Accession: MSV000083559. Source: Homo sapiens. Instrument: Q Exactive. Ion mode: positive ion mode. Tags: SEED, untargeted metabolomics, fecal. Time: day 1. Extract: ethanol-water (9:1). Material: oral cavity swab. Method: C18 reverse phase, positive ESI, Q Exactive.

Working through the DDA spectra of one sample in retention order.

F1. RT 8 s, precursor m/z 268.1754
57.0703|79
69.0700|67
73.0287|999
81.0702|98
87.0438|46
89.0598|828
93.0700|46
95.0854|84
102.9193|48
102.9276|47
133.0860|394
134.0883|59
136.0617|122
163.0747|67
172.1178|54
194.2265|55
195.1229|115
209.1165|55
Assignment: Ion C11H26NO6+, likely [M+NH4]+ of C11H22O6; structure open.
Peak assignments: m/z 195.1229 C8H19O5+ loss of C3H7NO; m/z 133.0860 C6H13O3+; m/z 95.0854 C7H11+; m/z 93.0700 C7H9+; m/z 89.0598 C4H9O2+; m/z 87.0438 C4H7O2+; m/z 81.0702 C6H9+; m/z 73.0287 C3H5O2+; m/z 69.0700 C5H9+; m/z 57.0703 C4H9+
Ranked candidates for C11H22O6 [M+NH4]+: 10% CCOCCOCCOCCOCCOC=O (in silico); 9% 3-[2-[2-[2-(2-hydroxyethoxy)ethoxy]ethoxy]ethoxy]propanal, O=CCCOCCOCCOCCOCCO; 4% 2-[2-[2-[2-(oxiran-2-ylmethoxy)ethoxy]ethoxy]ethoxy]ethanol, OCCOCCOCCOCCOCC1CO1; 77% something else

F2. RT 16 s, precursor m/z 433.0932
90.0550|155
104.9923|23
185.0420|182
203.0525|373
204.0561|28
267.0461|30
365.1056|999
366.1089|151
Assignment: Not annotated.

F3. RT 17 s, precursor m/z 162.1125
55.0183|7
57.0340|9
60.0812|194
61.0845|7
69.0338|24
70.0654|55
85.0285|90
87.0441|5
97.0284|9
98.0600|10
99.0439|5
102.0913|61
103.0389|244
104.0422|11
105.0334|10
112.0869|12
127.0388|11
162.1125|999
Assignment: Composition C7H16NO3+; not identified further.
Peak assignments: m/z 162.1125 C7H16NO3+ (precursor); m/z 103.0389 C4H7O3+ loss of C3H9N; m/z 102.0913 C5H12NO+ loss of C2H4O2; m/z 98.0600 C5H8NO+ loss of C2H8O2; m/z 85.0285 C4H5O2+ loss of C3H11NO; m/z 70.0654 C4H8N+ loss of C3H8O3; m/z 69.0338 C4H5O+ loss of C3H11NO2; m/z 60.0812 C3H10N+

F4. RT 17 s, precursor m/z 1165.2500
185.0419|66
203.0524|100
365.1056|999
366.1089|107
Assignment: Not annotated.

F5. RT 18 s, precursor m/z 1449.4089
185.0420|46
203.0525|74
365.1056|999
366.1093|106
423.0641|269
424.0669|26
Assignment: Unassigned.

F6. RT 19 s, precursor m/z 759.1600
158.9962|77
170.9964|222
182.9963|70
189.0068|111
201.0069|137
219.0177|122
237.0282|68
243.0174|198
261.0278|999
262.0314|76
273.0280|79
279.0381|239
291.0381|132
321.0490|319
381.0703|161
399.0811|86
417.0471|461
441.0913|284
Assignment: Unknown.

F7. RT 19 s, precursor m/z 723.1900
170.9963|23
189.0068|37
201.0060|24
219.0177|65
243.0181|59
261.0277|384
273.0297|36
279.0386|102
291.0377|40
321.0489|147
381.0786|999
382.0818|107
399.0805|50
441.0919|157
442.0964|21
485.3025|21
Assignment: Unknown.

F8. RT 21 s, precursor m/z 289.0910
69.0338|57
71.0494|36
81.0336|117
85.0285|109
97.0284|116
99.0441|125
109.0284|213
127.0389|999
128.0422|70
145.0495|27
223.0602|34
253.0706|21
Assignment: Composition C12H17O8+; not identified further.
Peak assignments: m/z 127.0389 C6H7O3+; m/z 109.0284 C6H5O2+; m/z 99.0441 C5H7O2+; m/z 97.0284 C5H5O2+; m/z 85.0285 C4H5O2+; m/z 81.0336 C5H5O+; m/z 69.0338 C4H5O+

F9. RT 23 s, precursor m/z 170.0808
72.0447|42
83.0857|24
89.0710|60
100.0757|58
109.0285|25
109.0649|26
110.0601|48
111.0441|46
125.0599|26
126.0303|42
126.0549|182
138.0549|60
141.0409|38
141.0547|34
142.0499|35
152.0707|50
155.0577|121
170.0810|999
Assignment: Composition C8H12NO3+; not identified further.
Peak assignments: m/z 170.0810 C8H12NO3+ (precursor); m/z 155.0577 C7H9NO3+•; m/z 152.0707 C8H10NO2+ loss of H2O; m/z 142.0499 C6H8NO3+ loss of C2H4; m/z 141.0547 C7H9O3+ loss of CH3N; m/z 141.0409 C6H7NO3+•; m/z 138.0549 C7H8NO2+ loss of CH4O; m/z 126.0549 C6H8NO2+ loss of C2H4O; m/z 126.0303 C6H6O3+•; m/z 125.0599 C7H9O2+ loss of CH3NO; m/z 111.0441 C6H7O2+ loss of C2H5NO; m/z 110.0601 C6H8NO+ loss of C2H4O2; m/z 109.0649 C7H9O+ loss of CH3NO2; m/z 109.0285 C6H5O2+ loss of C2H7NO; m/z 100.0757 C5H10NO+ loss of C3H2O2; m/z 83.0857 C6H11+ loss of C2HNO3; m/z 72.0447 C3H6NO+ loss of C5H6O2

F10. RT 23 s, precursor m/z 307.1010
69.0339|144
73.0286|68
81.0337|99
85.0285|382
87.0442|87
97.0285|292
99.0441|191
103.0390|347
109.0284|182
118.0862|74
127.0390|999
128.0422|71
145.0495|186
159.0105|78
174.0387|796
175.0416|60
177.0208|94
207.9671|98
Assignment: Composition C12H19O9+; not identified further.
Peak assignments: m/z 145.0495 C6H9O4+; m/z 127.0390 C6H7O3+; m/z 109.0284 C6H5O2+; m/z 103.0390 C4H7O3+; m/z 99.0441 C5H7O2+; m/z 97.0285 C5H5O2+; m/z 87.0442 C4H7O2+; m/z 85.0285 C4H5O2+; m/z 81.0337 C5H5O+; m/z 73.0286 C3H5O2+; m/z 69.0339 C4H5O+
Ranked candidates: 30% CC(O)(CC(=O)O)CC(=O)OCC1OC(O)C(O)C(O)C1O as [M+H-H2O]+; 4% OCC1=CC(O)C(O)C(OC2C(CO)OC(O)C(O)C2O)O1 as [M+H-H2O]+; 4% CC(=O)OCC1OC(OC2COC(=O)C2)C(O)C(O)C1O as [M+H]+ (in silico); 62% something else

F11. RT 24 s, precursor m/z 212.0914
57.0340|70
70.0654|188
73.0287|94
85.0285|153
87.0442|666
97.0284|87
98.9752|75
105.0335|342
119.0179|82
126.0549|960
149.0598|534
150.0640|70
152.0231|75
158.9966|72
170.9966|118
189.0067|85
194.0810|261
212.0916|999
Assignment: Composition C10H14NO4+; not identified further.
Peak assignments: m/z 212.0916 C10H14NO4+ (precursor); m/z 194.0810 C10H12NO3+ loss of H2O; m/z 149.0598 C9H9O2+ loss of CH5NO2; m/z 126.0549 C6H8NO2+ loss of C4H6O2; m/z 105.0335 C7H5O+; m/z 97.0284 C5H5O2+; m/z 87.0442 C4H7O2+; m/z 85.0285 C4H5O2+; m/z 73.0287 C3H5O2+; m/z 70.0654 C4H8N+; m/z 57.0340 C3H5O+

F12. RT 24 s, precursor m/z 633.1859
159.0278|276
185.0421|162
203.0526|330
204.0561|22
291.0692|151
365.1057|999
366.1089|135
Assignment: No annotation.

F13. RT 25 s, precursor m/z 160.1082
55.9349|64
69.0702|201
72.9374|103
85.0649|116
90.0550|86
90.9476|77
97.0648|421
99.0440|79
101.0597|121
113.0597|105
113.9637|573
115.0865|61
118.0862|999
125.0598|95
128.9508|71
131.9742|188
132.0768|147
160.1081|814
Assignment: Ion C6H14N3O2+, likely [M+H]+ of C6H13N3O2; structure open.
Peak assignments: m/z 160.1081 C6H14N3O2+ (precursor); m/z 132.0768 C4H10N3O2+ loss of C2H4; m/z 118.0862 C5H12NO2+ loss of CH2N2; m/z 115.0865 C5H11N2O+ loss of CH3NO; m/z 101.0597 C5H9O2+ loss of CH5N3; m/z 99.0440 C5H7O2+ loss of CH7N3; m/z 90.0550 C3H8NO2+ loss of C3H6N2; m/z 85.0649 C5H9O+ loss of CH5N3O; m/z 69.0702 C5H9+ loss of CH5N3O2
Ranked candidates for C6H13N3O2 [M+H]+: 42% ethyl 2-[carbamimidoyl(methyl)amino]acetate, CCOC(=O)CN(C)C(=N)N; 58% something else

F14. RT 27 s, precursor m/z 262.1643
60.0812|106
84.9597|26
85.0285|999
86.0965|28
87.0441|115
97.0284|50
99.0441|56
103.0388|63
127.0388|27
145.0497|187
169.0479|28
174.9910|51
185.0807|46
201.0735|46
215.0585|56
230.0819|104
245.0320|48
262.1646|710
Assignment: [M+H]+ of CAR 5:0;O, C12H23NO5 (rule-based lipid annotation).
Peak assignments: m/z 262.1646 C12H24NO5+ (precursor); m/z 185.0807 C9H13O4+ loss of C3H11NO; m/z 145.0497 C6H9O4+; m/z 103.0388 C4H7O3+; m/z 99.0441 C5H7O2+; m/z 97.0284 C5H5O2+; m/z 87.0441 C4H7O2+; m/z 85.0285 C4H5O2+; m/z 60.0812 C3H10N+

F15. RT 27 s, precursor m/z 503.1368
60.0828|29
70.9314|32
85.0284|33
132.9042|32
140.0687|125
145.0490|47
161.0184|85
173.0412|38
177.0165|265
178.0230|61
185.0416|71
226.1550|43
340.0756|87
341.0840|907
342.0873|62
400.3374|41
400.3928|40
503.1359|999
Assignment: Ion C19H28NaO14+, likely [M+Na]+ of C19H28O14; structure open.
Peak assignments: m/z 503.1359 C19H28NaO14+ (precursor); m/z 341.0840 C13H18NaO9+; m/z 185.0416 C6H10NaO5+; m/z 177.0165 C7H6NaO4+; m/z 173.0412 C5H10NaO5+; m/z 145.0490 C6H9O4+
Ranked candidates for C19H28O14 [M+Na]+: 11% COc1cc(O)cc(OC2OC(CO)C(O)C(O)C2O)c1OC1OC(CO)C(O)C(O)C1O (in silico); 4% COc1c(OC2OC(CO)C(O)C(O)C2O)ccc(OC2OC(CO)C(O)C(O)C2O)c1O (in silico); 4% COc1cc(OC2OC(CO)C(O)C(O)C2O)cc(O)c1OC1OC(CO)C(O)C(O)C1O (in silico); 81% something else

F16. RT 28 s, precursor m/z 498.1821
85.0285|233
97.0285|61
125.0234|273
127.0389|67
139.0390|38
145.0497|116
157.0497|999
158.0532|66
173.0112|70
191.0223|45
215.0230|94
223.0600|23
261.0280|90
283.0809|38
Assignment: Ion C19H32NO14+, likely [M+NH4]+ of C19H28O14; structure open.
Peak assignments: m/z 157.0497 C7H9O4+; m/z 145.0497 C6H9O4+; m/z 127.0389 C6H7O3+; m/z 125.0234 C6H5O3+; m/z 97.0285 C5H5O2+; m/z 85.0285 C4H5O2+
Ranked candidates for C19H28O14 [M+NH4]+: 9% COc1cc(OC2OC(COC3OC(CO)C(O)C(O)C3O)C(O)C(O)C2O)cc(O)c1O (in silico); 4% COc1c(O)cc(OC2OC(COC3OC(CO)C(O)C(O)C3O)C(O)C(O)C2O)cc1O (in silico); 87% something else

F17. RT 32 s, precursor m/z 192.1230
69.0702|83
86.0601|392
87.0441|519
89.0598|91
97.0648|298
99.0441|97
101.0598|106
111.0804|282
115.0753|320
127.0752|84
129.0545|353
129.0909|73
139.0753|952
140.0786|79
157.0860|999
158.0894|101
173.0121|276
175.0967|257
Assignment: Composition C8H18NO4+; not identified further.
Peak assignments: m/z 175.0967 C8H15O4+ loss of NH3; m/z 157.0860 C8H13O3+ loss of H2O + NH3; m/z 139.0753 C8H11O2+ loss of 2 H2O + NH3; m/z 129.0909 C7H13O2+ loss of CH5NO2; m/z 129.0545 C6H9O3+ loss of C2H9NO; m/z 127.0752 C7H11O2+ loss of CH7NO2; m/z 115.0753 C6H11O2+ loss of C2H7NO2; m/z 111.0804 C7H11O+ loss of CH7NO3; m/z 101.0598 C5H9O2+ loss of C3H9NO2; m/z 99.0441 C5H7O2+ loss of C3H11NO2; m/z 97.0648 C6H9O+ loss of C2H9NO3; m/z 89.0598 C4H9O2+; m/z 87.0441 C4H7O2+; m/z 69.0702 C5H9+

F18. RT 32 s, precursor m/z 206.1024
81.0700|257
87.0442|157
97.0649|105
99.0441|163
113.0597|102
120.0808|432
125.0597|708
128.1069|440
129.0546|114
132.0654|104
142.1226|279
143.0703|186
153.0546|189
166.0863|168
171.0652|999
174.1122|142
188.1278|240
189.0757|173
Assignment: Composition C8H16NO5+; not identified further.
Peak assignments: m/z 189.0757 C8H13O5+ loss of NH3; m/z 171.0652 C8H11O4+ loss of H2O + NH3; m/z 153.0546 C8H9O3+ loss of 2 H2O + NH3; m/z 143.0703 C7H11O3+ loss of CH5NO2; m/z 129.0546 C6H9O3+ loss of C2H7NO2; m/z 125.0597 C7H9O2+ loss of CH7NO3; m/z 113.0597 C6H9O2+ loss of C2H7NO3; m/z 99.0441 C5H7O2+; m/z 97.0649 C6H9O+; m/z 87.0442 C4H7O2+; m/z 81.0700 C6H9+

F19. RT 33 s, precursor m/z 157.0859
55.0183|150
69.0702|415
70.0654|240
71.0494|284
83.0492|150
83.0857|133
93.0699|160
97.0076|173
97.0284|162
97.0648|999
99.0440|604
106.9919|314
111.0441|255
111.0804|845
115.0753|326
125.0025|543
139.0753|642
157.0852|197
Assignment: Precursor ion composition C8H13O3+; no structure assigned. May be an in-source fragment of F17.
Peak assignments: m/z 157.0852 C8H13O3+ (precursor); m/z 139.0753 C8H11O2+ loss of H2O; m/z 115.0753 C6H11O2+ loss of C2H2O; m/z 111.0804 C7H11O+ loss of CH2O2; m/z 111.0441 C6H7O2+ loss of C2H6O; m/z 99.0440 C5H7O2+ loss of C3H6O; m/z 97.0648 C6H9O+ loss of C2H4O2; m/z 97.0284 C5H5O2+ loss of C3H8O; m/z 93.0699 C7H9+ loss of CH2O2 + H2O; m/z 83.0857 C6H11+ loss of C2H2O3; m/z 83.0492 C5H7O+ loss of C3H6O2; m/z 71.0494 C4H7O+ loss of C4H6O2; m/z 69.0702 C5H9+ loss of C3H4O3; m/z 55.0183 C3H3O+

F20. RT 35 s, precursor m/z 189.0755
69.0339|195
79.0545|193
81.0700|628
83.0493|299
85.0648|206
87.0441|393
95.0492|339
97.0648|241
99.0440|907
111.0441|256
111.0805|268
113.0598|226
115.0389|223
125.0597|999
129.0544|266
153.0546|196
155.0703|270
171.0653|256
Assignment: Composition C8H13O5+; not identified further.
Peak assignments: m/z 171.0653 C8H11O4+ loss of H2O; m/z 153.0546 C8H9O3+ loss of 2 H2O; m/z 129.0544 C6H9O3+ loss of C2H4O2; m/z 125.0597 C7H9O2+ loss of CH2O2 + H2O; m/z 115.0389 C5H7O3+ loss of C3H6O2; m/z 113.0598 C6H9O2+ loss of C2H4O3; m/z 111.0805 C7H11O+ loss of CH2O4; m/z 111.0441 C6H7O2+ loss of C2H6O3; m/z 99.0440 C5H7O2+ loss of C3H6O3; m/z 97.0648 C6H9O+ loss of C2H4O4; m/z 95.0492 C6H7O+ loss of C2H6O4; m/z 87.0441 C4H7O2+; m/z 85.0648 C5H9O+; m/z 83.0493 C5H7O+; m/z 81.0700 C6H9+; m/z 79.0545 C6H7+; m/z 69.0339 C4H5O+
